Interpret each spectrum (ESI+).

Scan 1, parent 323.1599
strong (>30%): 120.0809 [C8H10N+] 180.1018 [C10H14NO2+]
medium (5-30%): 84.0450 [C4H6NO+] 121.0649 [C8H9O+] 144.0656 [C6H10NO3+] 163.0752 [C10H11O2+] 246.1124 [C14H16NO3+] 291.1331 305.0673 306.1339 [C16H20NO5+] 323.1571
weak (<5%): 131.0492 [C9H7O+] 186.0912 [C12H12NO+] 291.0945 305.1424
Annotation: Likely formula C16H22N2O5 ([M+H]+, ion C16H23N2O5+). (p = 0.97). RT 4.8 min.
Ranked candidates for C16H22N2O5 [M+H]+: COC(=O)C(N)CCC(=O)NC(Cc1ccccc1)C(=O)OC (in silico): 0.19 | something else: 0.81

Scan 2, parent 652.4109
strong (>30%): 89.0602 [C4H9O2+] 133.0860 [C6H13O3+]
medium (5-30%): 87.0446 [C4H7O2+] 177.1121 [C8H17O4+]
weak (<5%): 131.0703 [C6H11O3+]
Annotation: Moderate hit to HO-PEG14-OH, C(COCCOCCOCCOCCOCCOCCO)OCCOCCOCCOCCOCCOCCOCCO; C28H58O15 as [M+NH4]+. The formula is firmer than the structure. RT 4.8 min.

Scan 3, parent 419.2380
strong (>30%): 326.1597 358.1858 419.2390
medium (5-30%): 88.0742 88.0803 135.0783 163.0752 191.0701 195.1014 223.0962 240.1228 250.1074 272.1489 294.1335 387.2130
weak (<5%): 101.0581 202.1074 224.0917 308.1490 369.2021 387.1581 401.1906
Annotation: Unknown. RT 4.8 min.

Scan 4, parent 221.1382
strong (>30%): 87.0445 [C4H7O2+] 145.0858 [C7H13O3+]
medium (5-30%): 85.0653 [C5H9O+] 91.0546 [C7H7+] 93.0703 [C7H9+] 105.0701 [C8H9+] 119.0856 [C9H11+] 133.0648 [C9H9O+] 133.1012 147.0803 161.0595 161.0958 171.0471 175.0751 175.1115 189.0563 189.0896 193.0856 203.0695 203.1046
weak (<5%): 95.0497 [C6H7O+] 109.0651 [C7H9O+] 135.0803 [C9H11O+] 147.0432 147.1167 151.0752 [C9H11O2+] 179.0697 179.1058
Annotation: Likely formula C10H20O5 ([M+H]+, ion C10H21O5+). (p = 0.95). RT 4.8 min.

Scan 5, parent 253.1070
strong (>30%): 93.0704 [C7H9+] 105.0702 [C8H9+] 107.0859 [C8H11+] 119.0857 [C9H11+] 133.0648 [C9H9O+] 133.1012 [C10H13+] 137.1325 [C10H17+] 139.0390 [C7H7O3+] 147.0804 [C10H11O+] 149.0961 [C10H13O+] 151.0754 [C9H11O2+] 161.0596 [C10H9O2+] 161.0960 [C11H13O+] 165.0910 [C10H13O2+] 167.0817 175.0753 [C11H11O2+] 175.1116 [C12H15O+] 179.0699 [C10H11O3+] 179.1063 [C11H15O2+] 193.0856 [C11H13O3+] 207.1007 217.1221 221.0788 235.0966 [C13H15O4+] 235.1333 253.1074 [precursor]
medium (5-30%): 147.1167 [C11H15+] 193.1217
Annotation: Composition C13H17O5+; not identified further. (p = 1.00). RT 4.9 min.

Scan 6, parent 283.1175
strong (>30%): 93.0703 [C7H9+] 107.0859 [C8H11+] 109.0651 [C7H9O+] 119.0857 [C9H11+] 121.0650 [C8H9O+] 131.0855 [C10H11+] 135.0804 [C9H11O+] 145.0647 [C10H9O+] 145.1011 [C11H13+] 149.0597 [C9H9O2+] 149.0961 [C10H13O+] 159.0804 [C11H11O+] 161.0597 [C10H9O2+] 161.0960 [C11H13O+] 163.0753 [C10H11O2+] 177.0909 [C11H13O2+] 191.0698 191.1064 [C12H15O2+] 205.0857 [C12H13O3+] 205.1218 209.0797 219.1009 223.0949 233.0798 237.1116 251.0890 265.1072 [C14H17O5+] 265.1439
Annotation: Composition C14H19O6+; not identified further. (p = 1.00). RT 4.9 min.

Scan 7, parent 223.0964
strong (>30%): 135.0805 [C9H11O+] 163.0752 [C10H11O2+]
medium (5-30%): 91.0547 [C7H7+] 93.0703 [C7H9+] 105.0702 [C8H9+] 107.0858 [C8H11+] 109.0651 [C7H9O+] 117.0701 [C9H9+] 119.0857 [C9H11+] 121.0650 [C8H9O+] 121.1013 [C9H13+] 131.0856 [C10H11+] 145.0647 [C10H9O+] 145.1011 [C11H13+] 149.0598 [C9H9O2+] 149.0961 [C10H13O+] 153.0910 [C9H13O2+] 159.1167 163.0390 [C9H7O3+] 163.1115 177.0909 [C11H13O2+] 177.1270 191.0338 191.0689 195.1012 [C11H15O3+] 205.0841 205.1218 223.0958 [precursor]
Annotation: Composition C12H15O4+; not identified further. (p = 1.00). RT 5.0 min.

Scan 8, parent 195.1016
strong (>30%): 79.0548 [C6H7+] 93.0704 [C7H9+] 107.0859 [C8H11+] 121.0650 [C8H9O+] 121.1014 [C9H13+] 135.0443 [C8H7O2+] 135.0805 [C9H11O+] 149.0961 [C10H13O+] 177.0904 195.1011 [precursor]
medium (5-30%): 81.0704 [C6H9+] 91.0547 [C7H7+] 95.0496 [C6H7O+] 105.0703 [C8H9+] 107.0495 [C7H7O+] 109.0651 [C7H9O+] 111.0444 [C6H7O2+] 131.0856 [C10H11+] 135.1168 137.0597 [C8H9O2+] 149.0599 [C9H9O2+] 153.0548 [C8H9O3+] 153.0910 [C9H13O2+] 163.0389 163.0750 [C10H11O2+] 167.0700 [C9H11O3+] 167.1065 [C10H15O2+] 177.0544
Annotation: Composition C11H15O3+; not identified further. (p = 0.99). RT 5.0 min.

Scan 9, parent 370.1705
strong (>30%): 117.0549 [C5H9O3+]
medium (5-30%): 87.0446 [C4H7O2+] 99.0445 [C5H7O2+] 101.0601 [C5H9O2+] 103.0394 [C4H7O3+] 115.0756 [C6H11O2+] 129.0548 [C6H9O3+] 131.0704 [C6H11O3+] 145.0860 [C7H13O3+] 161.0809 [C7H13O4+] 179.0452
weak (<5%): 143.0703 [C7H11O3+] 205.0244 219.0858
Annotation: Likely formula C14H24O10 ([M+NH4]+, ion C14H28NO10+). (p = 0.92). RT 5.1 min.

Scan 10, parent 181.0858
strong (>30%): 79.0548 [C6H7+] 93.0703 [C7H9+] 107.0858 [C8H11+] 121.0649 [C8H9O+] 121.1013 127.0390 [C6H7O3+] 135.0804 [C9H11O+] 163.0752 [C10H11O2+] 163.1116 181.0857 [precursor]
medium (5-30%): 81.0704 [C6H9+] 83.0497 [C5H7O+] 91.0547 [C7H7+] 95.0495 [C6H7O+] 95.0860 [C7H11+] 105.0702 [C8H9+] 107.0494 [C7H7O+] 109.0650 [C7H9O+] 111.0806 [C7H11O+] 123.0442 [C7H7O2+] 123.0805 [C8H11O+] 125.0598 [C7H9O2+] 135.1168 139.0755 [C8H11O2+] 145.1010 149.0597 [C9H9O2+] 153.0545 [C8H9O3+] 153.0909 [C9H13O2+]
Annotation: Composition C10H13O3+; not identified further. (p = 1.00). RT 5.1 min.

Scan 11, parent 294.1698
strong (>30%): 202.1589 [C14H20N+] 248.1643 [C15H22NO2+]
medium (5-30%): 86.0969 [C5H12N+] 133.0886 134.0964 [C9H12N+] 146.0962 [C10H12N+] 294.1697 [precursor]
Annotation: Composition C16H24NO4+; not identified further. (p = 1.00). RT 5.1 min.

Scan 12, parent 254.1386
strong (>30%): 236.1281 [C13H18NO3+]
medium (5-30%): 138.0549 148.0751 162.0910 [C10H12NO+] 166.0855 176.1066 [C11H14NO+] 182.0812 [C9H12NO3+] 194.0801 194.1162 204.1017 [C12H14NO2+] 222.0758 222.1117 226.1070 254.1393 [precursor]
weak (<5%): 105.0685 115.0375 124.0741 133.0632 134.0600 134.0962 162.0539 180.0640 180.1004 186.0913 [C12H12NO+] 208.0954
Annotation: Composition C13H20NO4+; not identified further. This ion alone may not settle the call. (p = 0.97). RT 5.1 min.

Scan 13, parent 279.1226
strong (>30%): 87.0446 [C4H7O2+] 99.0445 [C5H7O2+] 115.0756 [C6H11O2+] 131.0706 [C6H11O3+] 131.0858 [C10H11+] 145.0652 [C10H9O+] 145.0862 [C7H13O3+] 145.1014 [C11H13+] 159.0804 [C11H11O+] 161.1078 173.0960 [C12H13O+] 177.0907 [C11H13O2+] 187.0751 [C12H11O2+] 187.1116 [C13H15O+] 191.0697 201.0545 [C12H9O3+] 201.0908 [C13H13O2+] 215.1062 217.0977 219.0640 219.1000 229.0505 233.1169 247.0629 247.1009 261.0846 261.1136 [C15H17O4+] 279.1245 [precursor]
Annotation: Composition C15H19O5+; not identified further. (p = 0.99). RT 5.2 min.
Ranked candidates: Cyclocalopin A, CC1=CCC2(C(O)C1=O)C1C(C)COC(=O)C1OC2(C)O as [M+H-H2O]+: 0.12 | COC1=CC(=O)C2CC=C(C)C(CC(=O)O)C2(C)C1=O as [M+H]+: 0.11 | something else: 0.77

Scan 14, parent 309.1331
strong (>30%): 87.0446 [C4H7O2+] 102.0554 115.0756 [C6H11O2+] 117.0549 [C5H9O3+] 117.0913 [C6H13O2+] 131.0704 [C6H11O3+] 145.0860 [C7H13O3+] 175.0966 [C8H15O4+] 231.1004 249.0334 309.1372 [precursor]
medium (5-30%): 85.0290 [C4H5O2+] 97.0653 [C6H9O+] 99.0445 [C5H7O2+] 161.0961 [C11H13O+] 175.0755 [C11H11O2+] 189.0539 189.0905 203.0691 203.1064 [C13H15O2+] 217.0491 217.0837 231.0646 249.1131 [C14H17O4+] 259.0607 263.1281 [C15H19O4+] 277.1161 291.1236 [C16H19O5+]
Annotation: Composition C16H21O6+; not identified further. (p = 0.96). RT 5.2 min.

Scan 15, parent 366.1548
strong (>30%): 168.0656 [C8H10NO3+]
medium (5-30%): 115.0756 [C6H11O2+] 153.0911 [C9H13O2+]
weak (<5%): 93.0704 [C7H9+] 182.0814 [C9H12NO3+] 366.1550 [precursor]
Annotation: Tentative composition C18H24NO7+. (p = 0.57). RT 5.2 min.

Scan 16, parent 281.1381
strong (>30%): 102.0554 105.0702 [C8H9+] 109.0651 [C7H9O+] 119.0857 [C9H11+] 133.0649 [C9H9O+] 133.1012 [C10H13+] 135.0805 [C9H11O+] 147.0805 [C10H11O+] 157.1011 [C12H13+] 161.0597 [C10H9O2+] 161.0961 [C11H13O+] 175.0753 [C11H11O2+] 175.1117 [C12H15O+] 189.0543 189.0909 [C12H13O2+] 203.0700 [C12H11O3+] 203.1066 [C13H15O2+] 207.1009 217.1223 [C14H17O2+] 221.0793 221.1154 231.1011 235.1322 245.1170 249.0770 249.1132 [C14H17O4+] 263.1281 [C15H19O4+] 281.1381 [precursor]
Annotation: Composition C15H21O5+; not identified further. (p = 1.00). RT 5.3 min.

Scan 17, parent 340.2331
strong (>30%): 131.0704 [C6H11O3+]
medium (5-30%): 103.0758 [C5H11O2+] 117.0549 [C5H9O3+] 117.0913 [C6H13O2+] 145.0859 [C7H13O3+] 159.0917 187.0867 291.0977
weak (<5%): 101.0601 [C5H9O2+] 115.0756 [C6H11O2+] 189.0759 323.2056
Annotation: Likely formula C15H30O7 ([M+NH4]+, ion C15H34NO7+). (p = 0.93). RT 5.3 min.

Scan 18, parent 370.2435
strong (>30%): 131.0704 [C6H11O3+] 145.0859 [C7H13O3+]
medium (5-30%): 87.0446 [C4H7O2+] 89.0602 [C4H9O2+] 101.0602 [C5H9O2+] 103.0394 [C4H7O3+] 115.0756 [C6H11O2+] 117.0549 [C5H9O3+] 133.0860 [C6H13O3+] 161.0809 [C7H13O4+] 353.2159
weak (<5%): 335.1485
Annotation: Likely formula C16H32O8 ([M+NH4]+, ion C16H36NO8+). (p = 0.94). RT 5.4 min.

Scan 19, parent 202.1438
strong (>30%): 97.1016 [C7H13+] 107.0858 [C8H11+] 125.0962 [C8H13O+] 170.1174 [C9H16NO2+]
medium (5-30%): 79.0548 [C6H7+] 83.0861 [C6H11+] 93.0703 [C7H9+] 124.1122 [C8H14N+] 135.0804 [C9H11O+] 142.1226 [C8H16NO+] 152.1069 [C9H14NO+] 153.0909 [C9H13O2+]
weak (<5%): 81.0704 [C6H9+] 171.1015 [C9H15O3+]
Annotation: Likely formula C10H19NO3 ([M+H]+, ion C10H20NO3+). (p = 0.99). RT 5.4 min.
Ranked candidates for C10H19NO3 [M+H]+: methyl 9-amino-9-oxononanoate, COC(=O)CCCCCCCC(N)=O: 0.42 | 10-amino-10-oxodecanoic acid, NC(=O)CCCCCCCCC(=O)O: 0.03 | 8-amino-3,6-dimethyl-8-oxooctanoic acid, CC(CCC(C)CC(=O)O)CC(N)=O: 0.03 | something else: 0.52

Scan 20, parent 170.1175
strong (>30%): 79.0548 [C6H7+] 83.0861 [C6H11+] 97.1016 [C7H13+] 107.0858 [C8H11+] 124.1122 [C8H14N+] 125.0962 [C8H13O+] 135.0804 [C9H11O+] 170.1174 [precursor]
medium (5-30%): 81.0704 [C6H9+] 86.0605 [C4H8NO+] 93.0703 [C7H9+] 100.0760 [C5H10NO+] 100.1124 [C6H14N+] 109.1014 [C8H13+] 117.0700 [C9H9+] 142.1226 [C8H16NO+] 152.1067 [C9H14NO+] 153.0909 [C9H13O2+]
weak (<5%): 91.0546 [C7H7+] 111.0807 [C7H11O+]
Annotation: Composition C9H16NO2+; not identified further. Possibly formed in the source. (p = 1.00). RT 5.5 min.

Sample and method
Source given for the study: environmental samples
Acquired on: Q Exactive
Preparation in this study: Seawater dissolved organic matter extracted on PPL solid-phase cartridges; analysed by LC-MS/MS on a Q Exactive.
Sample metadata: material: seawater dissolved organic matter (PPL extract); setting: coastal survey (MBHUI); extract: PPL solid phase extraction
Dataset: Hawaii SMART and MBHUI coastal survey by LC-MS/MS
